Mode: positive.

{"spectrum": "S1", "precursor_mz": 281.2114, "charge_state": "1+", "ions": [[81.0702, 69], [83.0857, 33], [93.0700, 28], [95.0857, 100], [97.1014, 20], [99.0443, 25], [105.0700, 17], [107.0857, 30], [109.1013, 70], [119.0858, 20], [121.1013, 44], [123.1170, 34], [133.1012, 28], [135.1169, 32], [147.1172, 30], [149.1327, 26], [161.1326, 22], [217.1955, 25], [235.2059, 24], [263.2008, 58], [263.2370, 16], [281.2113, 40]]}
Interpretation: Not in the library, but it fragments like Imbricatolic Acid (C=C1CCC2C(C)(C(=O)O)CCCC2(C)C1CCC(C)CCO) offset by -42.0470 = -C3H6. So [M+H]+ of C17H28O3. The link is tentative. Retention 591 s.
Peak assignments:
- m/z 281.2113 precursor
- m/z 263.2008 C17H27O2+
- m/z 235.2059 C16H27O+
- m/z 217.1955 C16H25+
- m/z 161.1326 C12H17+
- m/z 149.1327 C11H17+
- m/z 147.1172 C11H15+
- m/z 135.1169 C10H15+
- m/z 123.1170 C9H15+
- m/z 119.0858 C9H11+
- m/z 109.1013 C8H13+
- m/z 107.0857 C8H11+
- m/z 105.0700 C8H9+
- m/z 97.1014 C7H13+
- m/z 95.0857 C7H11+
- m/z 93.0700 C7H9+
- m/z 83.0857 C6H11+
- m/z 81.0702 C6H9+

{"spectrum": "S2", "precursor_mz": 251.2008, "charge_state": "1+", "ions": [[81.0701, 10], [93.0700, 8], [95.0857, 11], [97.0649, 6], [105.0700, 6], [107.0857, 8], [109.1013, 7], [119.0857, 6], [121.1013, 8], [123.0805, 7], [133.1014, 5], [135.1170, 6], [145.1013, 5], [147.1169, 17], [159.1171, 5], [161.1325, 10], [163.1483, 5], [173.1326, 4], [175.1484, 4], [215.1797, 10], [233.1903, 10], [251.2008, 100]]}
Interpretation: The ion is C16H27O2+. (p = 1.00). Retention 592 s.
Peak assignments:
- m/z 251.2008 precursor
- m/z 233.1903 C16H25O+
- m/z 215.1797 C16H23+
- m/z 175.1484 C13H19+
- m/z 173.1326 C13H17+
- m/z 163.1483 C12H19+
- m/z 161.1325 C12H17+
- m/z 147.1169 C11H15+
- m/z 135.1170 C10H15+
- m/z 123.0805 C8H11O+
- m/z 119.0857 C9H11+
- m/z 109.1013 C8H13+
- m/z 107.0857 C8H11+
- m/z 105.0700 C8H9+
- m/z 97.0649 C6H9O+
- m/z 95.0857 C7H11+
- m/z 93.0700 C7H9+
- m/z 81.0701 C6H9+

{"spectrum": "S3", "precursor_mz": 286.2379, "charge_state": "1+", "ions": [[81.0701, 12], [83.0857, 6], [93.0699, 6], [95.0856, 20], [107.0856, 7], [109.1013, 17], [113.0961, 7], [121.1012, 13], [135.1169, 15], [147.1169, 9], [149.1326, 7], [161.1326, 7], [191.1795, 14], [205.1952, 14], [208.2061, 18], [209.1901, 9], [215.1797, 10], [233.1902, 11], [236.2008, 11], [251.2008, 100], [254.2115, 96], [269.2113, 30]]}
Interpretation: The ion is C16H32NO3+. (p = 1.00). Retention 591 s.
Peak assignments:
- m/z 269.2113 C16H29O3+
- m/z 254.2115 C15H28NO2+
- m/z 251.2008 C16H27O2+
- m/z 236.2008 C15H26NO+
- m/z 233.1902 C16H25O+
- m/z 215.1797 C16H23+
- m/z 209.1901 C14H25O+
- m/z 208.2061 C14H26N+
- m/z 205.1952 C15H25+
- m/z 191.1795 C14H23+
- m/z 149.1326 C11H17+
- m/z 147.1169 C11H15+
- m/z 135.1169 C10H15+
- m/z 113.0961 C7H13O+
- m/z 109.1013 C8H13+
- m/z 107.0856 C8H11+
- m/z 95.0856 C7H11+
- m/z 93.0699 C7H9+
- m/z 83.0857 C6H11+
- m/z 81.0701 C6H9+

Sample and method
Source given for the study: Ocean Environmental Samples
Instrument: Q Exactive
Method: Q Exactive LC-MS
Dataset: 220420 PlumesBlooms EnvMetabOrbi
Tags: Ocean
